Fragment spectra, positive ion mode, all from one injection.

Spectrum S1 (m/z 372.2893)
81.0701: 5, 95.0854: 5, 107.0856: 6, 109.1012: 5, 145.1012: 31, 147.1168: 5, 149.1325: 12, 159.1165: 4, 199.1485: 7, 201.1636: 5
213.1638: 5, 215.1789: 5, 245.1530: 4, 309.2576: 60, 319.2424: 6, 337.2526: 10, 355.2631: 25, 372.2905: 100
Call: Composition C24H38NO2+; not identified further. Likely class: Steroids and steroid derivatives. (p = 0.98). RT 4.3 min.
Peaks:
81.0701 C6H9+
95.0854 C7H11+
107.0856 C8H11+
109.1012 C8H13+
145.1012 C11H13+
147.1168 C11H15+
149.1325 C11H17+
159.1165 C12H15+
199.1485 C15H19+
201.1636 C15H21+
213.1638 C16H21+
215.1789 C16H23+
245.1530 C16H21O2+
309.2576 C23H33+ (CH5NO2 lost)
319.2424 C24H31+ (2 H2O + NH3 lost)
337.2526 C24H33O+ (H2O + NH3 lost)
355.2631 C24H35O2+ (NH3 lost)
372.2905 C24H38NO2+ (precursor)

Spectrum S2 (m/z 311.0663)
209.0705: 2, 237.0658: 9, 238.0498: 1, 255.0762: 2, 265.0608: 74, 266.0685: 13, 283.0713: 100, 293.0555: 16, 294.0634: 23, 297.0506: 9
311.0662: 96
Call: C16H11N2O5+; most likely C16H10N2O5 as [M+H]+. No structure assigned. (p = 0.84). RT 4.3 min.
Peaks:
237.0658 C14H9N2O2+ (C2H2O3 lost)
265.0608 C15H9N2O3+ (CH2O2 lost)
266.0685 C15H10N2O3+•
283.0713 C15H11N2O4+ (CO lost)
293.0555 C16H9N2O4+ (H2O lost)
294.0634 C16H10N2O4+•
297.0506 C15H9N2O5+ (CH2 lost)
311.0662 C16H11N2O5+ (precursor)

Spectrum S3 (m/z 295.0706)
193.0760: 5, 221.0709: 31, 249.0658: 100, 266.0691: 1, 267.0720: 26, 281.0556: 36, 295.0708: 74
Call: Composition C16H11N2O4+; not identified further. (p = 0.99). RT 4.4 min.
Peaks:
193.0760 C13H9N2+
221.0709 C14H9N2O+ (C2H2O3 lost)
249.0658 C15H9N2O2+ (CH2O2 lost)
281.0556 C15H9N2O4+ (CH2 lost)
295.0708 C16H11N2O4+ (precursor)

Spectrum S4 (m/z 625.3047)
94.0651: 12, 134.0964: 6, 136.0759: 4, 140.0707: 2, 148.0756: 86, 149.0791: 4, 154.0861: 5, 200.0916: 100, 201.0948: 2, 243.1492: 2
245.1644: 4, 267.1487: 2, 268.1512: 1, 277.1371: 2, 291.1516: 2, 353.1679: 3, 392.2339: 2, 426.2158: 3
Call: C33H45N4O6S+; most likely C33H44N4O6S as [M+H]+. No structure assigned. (p = 0.93). RT 4.4 min.
Peaks:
94.0651 C6H8N+
134.0964 C9H12N+
148.0756 C9H10NO+
154.0861 C8H12NO2+
200.0916 C9H14NO4+

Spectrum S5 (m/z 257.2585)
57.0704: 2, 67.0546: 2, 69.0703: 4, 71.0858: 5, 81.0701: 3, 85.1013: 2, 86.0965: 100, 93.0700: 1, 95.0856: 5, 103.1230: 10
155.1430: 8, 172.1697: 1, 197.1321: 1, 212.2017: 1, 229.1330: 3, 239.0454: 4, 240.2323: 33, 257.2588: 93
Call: C15H32N2O, [M+H]+, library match (level 2). SMILES CCCCCCCCCC(=O)NCCCCCN. RT 4.4 min.
Peaks:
57.0704 C4H9+ from *CCCC
67.0546 C5H7+
69.0703 C5H9+
71.0858 C5H11+ from *CCCCC
81.0701 C6H9+
85.1013 C6H13+ from *CCCCCC
86.0965 C5H12N+ from *CCCCCN
95.0856 C7H11+
103.1230 C5H15N2+ from *NCCCCCN
155.1430 C10H19O+ from *C(=O)CCCCCCCCC
172.1697 C10H22NO+ from *NC(=O)CCCCCCCCC
240.2323 C15H30NO+ (NH3 lost)
257.2588 C15H33N2O+ (precursor)

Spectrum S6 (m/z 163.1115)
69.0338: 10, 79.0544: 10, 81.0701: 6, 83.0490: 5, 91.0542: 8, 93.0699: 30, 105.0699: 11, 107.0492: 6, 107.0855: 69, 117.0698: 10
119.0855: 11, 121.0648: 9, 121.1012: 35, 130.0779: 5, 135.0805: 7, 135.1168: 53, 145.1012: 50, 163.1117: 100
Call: Level 3: related to the [M+H-H2O]+ ion of 3-(2-methylpropyl)-3a,4,5,6-tetrahydro-2-benzofuran-1(3h)-one, CC(C)CC1OC(=O)C2=CCCCC21, with -CH2 (-14.0157 Da). That gives C11H15O+. Treat the relationship as a lead only. RT 4.4 min.
Peaks:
69.0338 C4H5O+ (C7H10 lost)
79.0544 C6H7+ (C5H8O lost)
81.0701 C6H9+ (C5H6O lost)
83.0490 C5H7O+ (C6H8 lost)
91.0542 C7H7+ (C4H8O lost)
93.0699 C7H9+ (C4H6O lost)
105.0699 C8H9+ (C3H6O lost)
107.0492 C7H7O+ (C4H8 lost)
107.0855 C8H11+ (C3H4O lost)
117.0698 C9H9+ (C2H6O lost)
119.0855 C9H11+ (C2H4O lost)
121.0648 C8H9O+ (C3H6 lost)
121.1012 C9H13+ (C2H2O lost)
135.0805 C9H11O+ (C2H4 lost)
135.1168 C10H15+ (CO lost)
145.1012 C11H13+ (H2O lost)
163.1117 C11H15O+ (precursor)

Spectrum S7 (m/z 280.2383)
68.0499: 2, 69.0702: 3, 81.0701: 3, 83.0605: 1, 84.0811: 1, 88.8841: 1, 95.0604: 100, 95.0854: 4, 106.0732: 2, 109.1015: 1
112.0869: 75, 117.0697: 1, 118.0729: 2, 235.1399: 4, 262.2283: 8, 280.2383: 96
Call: C16H30N3O+; most likely C16H29N3O as [M+H]+. No structure assigned. (p = 0.99). RT 4.5 min.
Peaks:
95.0604 C5H7N2+
95.0854 C7H11+
112.0869 C5H10N3+
262.2283 C16H28N3+ (H2O lost)
280.2383 C16H30N3O+ (precursor)

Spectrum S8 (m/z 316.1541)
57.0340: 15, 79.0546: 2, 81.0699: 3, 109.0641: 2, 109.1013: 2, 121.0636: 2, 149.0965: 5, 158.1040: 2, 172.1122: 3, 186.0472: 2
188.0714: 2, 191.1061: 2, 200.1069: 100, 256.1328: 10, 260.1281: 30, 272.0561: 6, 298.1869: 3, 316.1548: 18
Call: Composition C18H22NO4+; not identified further. (p = 0.97). RT 4.5 min.
Peaks:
57.0340 C3H5O+
149.0965 C10H13O+
200.1069 C13H14NO+
256.1328 C16H18NO2+ (C2H4O2 lost)
260.1281 C15H18NO3+ (C3H4O lost)
316.1548 C18H22NO4+ (precursor)

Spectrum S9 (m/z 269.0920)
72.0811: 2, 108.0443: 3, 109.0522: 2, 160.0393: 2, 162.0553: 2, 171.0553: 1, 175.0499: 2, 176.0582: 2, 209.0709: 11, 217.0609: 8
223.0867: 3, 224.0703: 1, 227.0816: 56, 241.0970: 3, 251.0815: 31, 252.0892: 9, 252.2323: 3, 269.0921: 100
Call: C15H13N2O3+; most likely C15H12N2O3 as [M+H]+. No structure assigned. (p = 0.82). RT 4.6 min.
Peaks:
108.0443 C6H6NO+
162.0553 C9H8NO2+
209.0709 C13H9N2O+ (C2H4O2 lost)
217.0609 C11H9N2O3+ (C4H4 lost)
223.0867 C14H11N2O+ (CH2O2 lost)
227.0816 C13H11N2O2+ (C2H2O lost)
241.0970 C14H13N2O2+ (CO lost)
251.0815 C15H11N2O2+ (H2O lost)
252.0892 C15H12N2O2+•
269.0921 C15H13N2O3+ (precursor)

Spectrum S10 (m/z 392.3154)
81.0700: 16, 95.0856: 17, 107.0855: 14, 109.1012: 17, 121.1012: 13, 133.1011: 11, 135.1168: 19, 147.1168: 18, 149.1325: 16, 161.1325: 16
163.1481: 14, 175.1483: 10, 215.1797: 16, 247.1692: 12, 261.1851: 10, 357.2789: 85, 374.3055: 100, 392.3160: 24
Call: Composition C24H42NO3+; not identified further. (p = 1.00). RT 4.6 min.
Peaks:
81.0700 C6H9+
95.0856 C7H11+
107.0855 C8H11+
109.1012 C8H13+
121.1012 C9H13+
133.1011 C10H13+
135.1168 C10H15+
147.1168 C11H15+
149.1325 C11H17+
161.1325 C12H17+
163.1481 C12H19+
175.1483 C13H19+
215.1797 C16H23+
247.1692 C16H23O2+
261.1851 C17H25O2+
357.2789 C24H37O2+ (H2O + NH3 lost)
374.3055 C24H40NO2+ (H2O lost)
392.3160 C24H42NO3+ (precursor)

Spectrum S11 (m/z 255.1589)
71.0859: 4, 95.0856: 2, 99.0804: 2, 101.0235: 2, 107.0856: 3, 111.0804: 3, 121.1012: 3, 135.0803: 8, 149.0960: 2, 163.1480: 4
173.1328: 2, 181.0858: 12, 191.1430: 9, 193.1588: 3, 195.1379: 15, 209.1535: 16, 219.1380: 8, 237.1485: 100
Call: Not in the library, but it fragments like Loliolide (CC1(C)CC(O)CC2(C)OC(=O)C=C12) offset by +58.0419 = +C3H6O. Ion C14H23O4+, neutral C14H22O4. The scaffold is a hypothesis. RT 4.7 min.
Peaks:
95.0856 C7H11+
107.0856 C8H11+
135.0803 C9H11O+
149.0960 C10H13O+
181.0858 C10H13O3+ (C4H10O lost)
191.1430 C13H19O+ (CH2O2 + H2O lost)
193.1588 C13H21O+ (CH2O3 lost)
195.1379 C12H19O2+ (C2H4O2 lost)
209.1535 C13H21O2+ (CH2O2 lost)
219.1380 C14H19O2+ (2 H2O lost)
237.1485 C14H21O3+ (H2O lost)

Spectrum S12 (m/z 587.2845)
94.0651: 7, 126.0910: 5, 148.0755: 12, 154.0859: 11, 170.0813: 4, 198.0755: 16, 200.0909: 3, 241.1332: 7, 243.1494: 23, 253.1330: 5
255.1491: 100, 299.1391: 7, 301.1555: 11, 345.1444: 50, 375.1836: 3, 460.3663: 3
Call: C33H39N4O6+; most likely C33H38N4O6 as [M+H]+. No structure assigned. Likely class: Tetrapyrroles and derivatives. (p = 0.92). RT 4.7 min.
Peaks:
94.0651 C6H8N+
126.0910 C7H12NO+
148.0755 C9H10NO+
154.0859 C8H12NO2+
198.0755 C9H12NO4+
241.1332 C15H17N2O+
243.1494 C15H19N2O+
253.1330 C16H17N2O+
255.1491 C16H19N2O+
299.1391 C17H19N2O3+
301.1555 C17H21N2O3+
345.1444 C18H21N2O5+

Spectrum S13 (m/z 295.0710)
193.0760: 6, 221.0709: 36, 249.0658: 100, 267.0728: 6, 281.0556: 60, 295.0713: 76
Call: Composition C16H11N2O4+; not identified further. (p = 0.99). RT 4.7 min.
Peaks:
193.0760 C13H9N2+
221.0709 C14H9N2O+ (C2H2O3 lost)
249.0658 C15H9N2O2+ (CH2O2 lost)
281.0556 C15H9N2O4+ (CH2 lost)
295.0713 C16H11N2O4+ (precursor)

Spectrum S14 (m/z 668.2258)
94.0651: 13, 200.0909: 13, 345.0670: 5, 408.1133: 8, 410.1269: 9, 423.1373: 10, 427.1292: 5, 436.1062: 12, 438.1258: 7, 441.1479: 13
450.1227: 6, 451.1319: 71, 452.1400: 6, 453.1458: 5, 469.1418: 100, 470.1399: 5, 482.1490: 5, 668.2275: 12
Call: No confident match or formula. RT 4.8 min.

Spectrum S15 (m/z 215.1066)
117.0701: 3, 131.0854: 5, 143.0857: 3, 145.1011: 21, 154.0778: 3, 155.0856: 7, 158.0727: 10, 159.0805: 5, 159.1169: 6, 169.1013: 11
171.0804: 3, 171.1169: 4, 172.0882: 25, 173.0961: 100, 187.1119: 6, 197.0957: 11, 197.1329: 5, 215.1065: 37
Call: Composition C14H15O2+; not identified further. (p = 1.00). RT 4.9 min.
Peaks:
131.0854 C10H11+ (C4H4O2 lost)
145.1011 C11H13+ (C3H2O2 lost)
155.0856 C12H11+ (C2H4O2 lost)
159.0805 C11H11O+ (C3H4O lost)
159.1169 C12H15+ (C2O2 lost)
169.1013 C13H13+ (CH2O2 lost)
172.0882 C12H12O+•
173.0961 C12H13O+ (C2H2O lost)
187.1119 C13H15O+ (CO lost)
197.0957 C14H13O+ (H2O lost)
215.1065 C14H15O2+ (precursor)

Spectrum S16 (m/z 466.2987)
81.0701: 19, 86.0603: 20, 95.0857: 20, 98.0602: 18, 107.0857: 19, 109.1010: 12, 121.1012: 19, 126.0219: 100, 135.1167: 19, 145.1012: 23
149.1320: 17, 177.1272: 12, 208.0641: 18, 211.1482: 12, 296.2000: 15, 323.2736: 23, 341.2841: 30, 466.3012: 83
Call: Composition C26H44NO4S+; not identified further. (p = 1.00). RT 4.9 min.
Peaks:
81.0701 C6H9+
86.0603 C4H8NO+
95.0857 C7H11+
98.0602 C5H8NO+
107.0857 C8H11+
109.1010 C8H13+
121.1012 C9H13+
126.0219 C2H8NO3S+
135.1167 C10H15+
145.1012 C11H13+
149.1320 C11H17+
177.1272 C12H17O+
208.0641 C7H14NO4S+
211.1482 C16H19+
323.2736 C24H35+
341.2841 C24H37O+
466.3012 C26H44NO4S+ (precursor)

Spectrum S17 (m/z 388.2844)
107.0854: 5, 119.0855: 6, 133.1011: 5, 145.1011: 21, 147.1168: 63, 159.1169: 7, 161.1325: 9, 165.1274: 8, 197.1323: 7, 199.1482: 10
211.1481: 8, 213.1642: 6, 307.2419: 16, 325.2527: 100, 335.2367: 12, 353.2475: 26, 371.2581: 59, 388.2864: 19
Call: Composition C24H38NO3+; not identified further. Likely class: Steroids and steroid derivatives. (p = 1.00). RT 5.0 min.
Peaks:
107.0854 C8H11+
119.0855 C9H11+
133.1011 C10H13+
145.1011 C11H13+
147.1168 C11H15+
159.1169 C12H15+
161.1325 C12H17+
165.1274 C11H17O+
197.1323 C15H17+
199.1482 C15H19+
211.1481 C16H19+
213.1642 C16H21+
307.2419 C23H31+ (CH7NO3 lost)
325.2527 C23H33O+ (CH5NO2 lost)
335.2367 C24H31O+ (2 H2O + NH3 lost)
353.2475 C24H33O2+ (H2O + NH3 lost)
371.2581 C24H35O3+ (NH3 lost)
388.2864 C24H38NO3+ (precursor)

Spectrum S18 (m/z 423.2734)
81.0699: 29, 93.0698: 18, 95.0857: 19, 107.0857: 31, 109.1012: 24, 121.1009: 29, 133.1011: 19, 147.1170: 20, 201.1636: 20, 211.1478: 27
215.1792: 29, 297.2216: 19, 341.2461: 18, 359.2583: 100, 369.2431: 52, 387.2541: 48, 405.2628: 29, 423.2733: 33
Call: Ion formula probably C24H39O6+. (p = 0.70). RT 5.0 min.
Peaks:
81.0699 C6H9+
93.0698 C7H9+
95.0857 C7H11+
107.0857 C8H11+
109.1012 C8H13+
121.1009 C9H13+
133.1011 C10H13+
147.1170 C11H15+
201.1636 C15H21+
211.1478 C16H19+
215.1792 C16H23+
297.2216 C21H29O+
359.2583 C23H35O3+ (CH2O2 + H2O lost)
369.2431 C24H33O3+ (3 H2O lost)
387.2541 C24H35O4+ (2 H2O lost)
405.2628 C24H37O5+ (H2O lost)
423.2733 C24H39O6+ (precursor)
Ranked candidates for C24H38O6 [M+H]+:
CC(CCC(=O)O)C1CCC(C2CCC3CCCCC3(C)C2C(=O)O)C1(C)C(=O)O 0.07
CC12CCC(O)CC1CCC1C2CC(O)C2(C)C(CCC(C(=O)O)C(=O)O)CCC12 0.03
none of these 0.90

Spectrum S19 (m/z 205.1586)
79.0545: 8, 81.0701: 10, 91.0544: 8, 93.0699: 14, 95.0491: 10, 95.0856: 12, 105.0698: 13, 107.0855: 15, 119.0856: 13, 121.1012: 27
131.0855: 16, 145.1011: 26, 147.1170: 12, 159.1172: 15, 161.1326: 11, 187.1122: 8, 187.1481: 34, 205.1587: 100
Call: Composition C14H21O+; not identified further. (p = 1.00). RT 5.0 min.
Peaks:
79.0545 C6H7+
81.0701 C6H9+
91.0544 C7H7+
93.0699 C7H9+
95.0491 C6H7O+
95.0856 C7H11+
105.0698 C8H9+
107.0855 C8H11+ (C6H10O lost)
119.0856 C9H11+ (C5H10O lost)
121.1012 C9H13+ (C5H8O lost)
131.0855 C10H11+ (C4H10O lost)
145.1011 C11H13+ (C3H8O lost)
147.1170 C11H15+ (C3H6O lost)
159.1172 C12H15+ (C2H6O lost)
161.1326 C12H17+ (C2H4O lost)
187.1481 C14H19+ (H2O lost)
205.1587 C14H21O+ (precursor)

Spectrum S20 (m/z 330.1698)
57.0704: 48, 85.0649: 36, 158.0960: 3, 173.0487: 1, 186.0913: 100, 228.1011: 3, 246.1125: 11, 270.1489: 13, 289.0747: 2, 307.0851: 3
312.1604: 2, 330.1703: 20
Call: C19H24NO4+; most likely C19H23NO4 as [M+H]+. No structure assigned. (p = 0.93). RT 5.0 min.
Peaks:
57.0704 C4H9+
85.0649 C5H9O+
186.0913 C12H12NO+
246.1125 C14H16NO3+ (C5H8O lost)
270.1489 C17H20NO2+ (C2H4O2 lost)
330.1703 C19H24NO4+ (precursor)
Ranked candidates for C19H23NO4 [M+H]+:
COc1ccc(-c2ccc(CCC(=O)O)n2CC2CCCO2)cc1 0.43
none of these 0.57

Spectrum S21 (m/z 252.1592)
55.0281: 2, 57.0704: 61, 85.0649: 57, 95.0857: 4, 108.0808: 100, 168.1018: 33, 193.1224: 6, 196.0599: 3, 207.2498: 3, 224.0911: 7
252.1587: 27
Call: C14H22NO3+; most likely C14H21NO3 as [M+H]+. No structure assigned. (p = 0.80). RT 5.0 min.
Peaks:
57.0704 C4H9+
85.0649 C5H9O+
108.0808 C7H10N+
168.1018 C9H14NO2+ (C5H8O lost)
193.1224 C12H17O2+ (C2H5NO lost)
252.1587 C14H22NO3+ (precursor)

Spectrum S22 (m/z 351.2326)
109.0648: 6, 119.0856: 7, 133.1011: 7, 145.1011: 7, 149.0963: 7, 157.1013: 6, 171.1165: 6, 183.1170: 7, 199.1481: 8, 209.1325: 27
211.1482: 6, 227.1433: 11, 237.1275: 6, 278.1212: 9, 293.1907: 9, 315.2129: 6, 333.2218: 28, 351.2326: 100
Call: Ion formula probably C24H31O2+. (p = 0.54). RT 5.1 min.
Peaks:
109.0648 C7H9O+
119.0856 C9H11+
133.1011 C10H13+
145.1011 C11H13+
149.0963 C10H13O+
157.1013 C12H13+
171.1165 C13H15+
183.1170 C14H15+
199.1481 C15H19+
209.1325 C16H17+
211.1482 C16H19+
227.1433 C16H19O+
237.1275 C17H17O+
293.1907 C21H25O+ (C3H6O lost)
333.2218 C24H29O+ (H2O lost)
351.2326 C24H31O2+ (precursor)

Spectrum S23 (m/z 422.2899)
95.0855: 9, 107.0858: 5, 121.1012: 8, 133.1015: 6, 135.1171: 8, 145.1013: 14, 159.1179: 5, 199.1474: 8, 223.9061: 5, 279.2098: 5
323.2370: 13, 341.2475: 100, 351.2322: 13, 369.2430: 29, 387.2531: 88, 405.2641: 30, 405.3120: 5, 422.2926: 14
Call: C24H40NO5+; most likely C24H36O5 as [M+NH4]+. No structure assigned. (p = 0.90). RT 5.2 min.
Peaks:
95.0855 C7H11+
107.0858 C8H11+
121.1012 C9H13+
133.1015 C10H13+
135.1171 C10H15+
145.1013 C11H13+
159.1179 C12H15+
199.1474 C15H19+
323.2370 C23H31O+ (CH9NO4 lost)
341.2475 C23H33O2+ (CH7NO3 lost)
351.2322 C24H31O2+ (H9NO3 lost)
369.2430 C24H33O3+ (2 H2O + NH3 lost)
387.2531 C24H35O4+ (H2O + NH3 lost)
405.2641 C24H37O5+ (NH3 lost)
422.2926 C24H40NO5+ (precursor)

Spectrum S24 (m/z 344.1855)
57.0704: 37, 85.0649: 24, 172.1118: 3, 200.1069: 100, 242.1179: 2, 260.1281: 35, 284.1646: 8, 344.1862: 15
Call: Composition C20H26NO4+; not identified further. (p = 0.97). RT 5.2 min.
Peaks:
57.0704 C4H9+
85.0649 C5H9O+
200.1069 C13H14NO+
260.1281 C15H18NO3+ (C5H8O lost)
284.1646 C18H22NO2+ (C2H4O2 lost)
344.1862 C20H26NO4+ (precursor)

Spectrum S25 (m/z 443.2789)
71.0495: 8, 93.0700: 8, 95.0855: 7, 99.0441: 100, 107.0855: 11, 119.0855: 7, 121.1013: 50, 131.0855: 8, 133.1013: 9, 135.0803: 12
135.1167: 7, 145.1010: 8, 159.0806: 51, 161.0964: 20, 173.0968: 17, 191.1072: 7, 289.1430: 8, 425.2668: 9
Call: Ion formula probably C27H39O5+. (p = 0.80). RT 5.2 min.
Peaks:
71.0495 C4H7O+
93.0700 C7H9+
95.0855 C7H11+
99.0441 C5H7O2+
107.0855 C8H11+
119.0855 C9H11+
121.1013 C9H13+
131.0855 C10H11+
133.1013 C10H13+
135.0803 C9H11O+
135.1167 C10H15+
145.1010 C11H13+
159.0806 C11H11O+
161.0964 C11H13O+
173.0968 C12H13O+
191.1072 C12H15O2+
289.1430 C17H21O4+

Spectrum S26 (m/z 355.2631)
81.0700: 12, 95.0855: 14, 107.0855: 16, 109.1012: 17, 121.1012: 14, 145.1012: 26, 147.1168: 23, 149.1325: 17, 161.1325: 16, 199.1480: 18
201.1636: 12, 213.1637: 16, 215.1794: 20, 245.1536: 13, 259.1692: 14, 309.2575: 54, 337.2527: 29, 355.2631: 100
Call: [M+H-2H2O]+ of 12-Ketolithocholic acid (C24H38O4); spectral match. CC(CCC(=O)O)C1CCC2C3CCC4CC(O)CCC4(C)C3CC(=O)C12C. RT 5.2 min.
Peaks:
95.0855 C7H11+
107.0855 C8H11+
109.1012 C8H13+
121.1012 C9H13+
145.1012 C11H13+
147.1168 C11H15+
149.1325 C11H17+
161.1325 C12H17+
199.1480 C15H19+
201.1636 C15H21+
213.1637 C16H21+
215.1794 C16H23+
245.1536 C16H21O2+
259.1692 C17H23O2+ (C7H12 lost)
309.2575 C23H33+ (CH2O2 lost)
337.2527 C24H33O+ (H2O lost)
355.2631 C24H35O2+ (precursor)

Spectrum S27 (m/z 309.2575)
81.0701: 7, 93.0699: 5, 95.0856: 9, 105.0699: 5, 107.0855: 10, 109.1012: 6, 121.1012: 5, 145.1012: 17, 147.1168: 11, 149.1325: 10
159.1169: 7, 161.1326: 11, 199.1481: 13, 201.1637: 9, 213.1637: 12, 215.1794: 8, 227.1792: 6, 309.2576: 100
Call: Composition C23H33+; not identified further. Another ion of the same compound would help confirm this. (p = 0.95). RT 5.2 min.
Peaks:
81.0701 C6H9+
93.0699 C7H9+
95.0856 C7H11+
105.0699 C8H9+
107.0855 C8H11+
109.1012 C8H13+
121.1012 C9H13+
145.1012 C11H13+
147.1168 C11H15+
149.1325 C11H17+
159.1169 C12H15+
161.1326 C12H17+
199.1481 C15H19+
201.1637 C15H21+
213.1637 C16H21+ (C7H12 lost)
215.1794 C16H23+ (C7H10 lost)
227.1792 C17H23+ (C6H10 lost)
309.2576 C23H33+ (precursor)

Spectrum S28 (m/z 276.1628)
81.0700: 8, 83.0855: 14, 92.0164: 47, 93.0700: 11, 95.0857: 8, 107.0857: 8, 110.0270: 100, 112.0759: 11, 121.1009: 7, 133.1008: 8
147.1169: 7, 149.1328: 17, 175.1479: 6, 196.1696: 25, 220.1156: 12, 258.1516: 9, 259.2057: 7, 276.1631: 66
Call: Ion formula probably C13H26NO3S+. (p = 0.89). RT 5.3 min.
Peaks:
81.0700 C6H9+
83.0855 C6H11+
92.0164 C2H6NOS+
93.0700 C7H9+
95.0857 C7H11+
107.0857 C8H11+
110.0270 C2H8NO2S+
112.0759 C6H10NO+
121.1009 C9H13+
133.1008 C10H13+
147.1169 C11H15+
149.1328 C11H17+
175.1479 C13H19+
196.1696 C12H22NO+ (CH4O2S lost)
258.1516 C13H24NO2S+ (H2O lost)
276.1631 C13H26NO3S+ (precursor)

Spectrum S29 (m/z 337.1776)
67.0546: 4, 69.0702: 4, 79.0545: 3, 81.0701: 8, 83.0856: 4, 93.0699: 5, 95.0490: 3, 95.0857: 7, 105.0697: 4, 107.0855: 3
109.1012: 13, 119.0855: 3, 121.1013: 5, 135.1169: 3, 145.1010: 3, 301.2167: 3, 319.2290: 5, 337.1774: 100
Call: C20H26NaO3+; most likely C20H26O3 as [M+Na]+. No structure assigned. (p = 0.92). RT 5.4 min.
Peaks:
67.0546 C5H7+
69.0702 C5H9+
79.0545 C6H7+
81.0701 C6H9+
83.0856 C6H11+
93.0699 C7H9+
95.0490 C6H7O+
95.0857 C7H11+
105.0697 C8H9+
107.0855 C8H11+
109.1012 C8H13+
119.0855 C9H11+
121.1013 C9H13+
135.1169 C10H15+
145.1010 C11H13+
337.1774 C20H26NaO3+ (precursor)
Ranked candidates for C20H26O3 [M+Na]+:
4-Oxoretinoic acid, CC(C=CC1=C(C)C(=O)CCC1(C)C)=CC=CC(C)=CC(=O)O 0.48
Momilactone A, C=CC1(C)CCC2C(=CC3OC(=O)C4(C)C(=O)CCC2(C)C34)C1 0.03
none of these 0.49

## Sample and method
Source given for the study: environmental samples
Mass spectrometer: Q Exactive
Preparation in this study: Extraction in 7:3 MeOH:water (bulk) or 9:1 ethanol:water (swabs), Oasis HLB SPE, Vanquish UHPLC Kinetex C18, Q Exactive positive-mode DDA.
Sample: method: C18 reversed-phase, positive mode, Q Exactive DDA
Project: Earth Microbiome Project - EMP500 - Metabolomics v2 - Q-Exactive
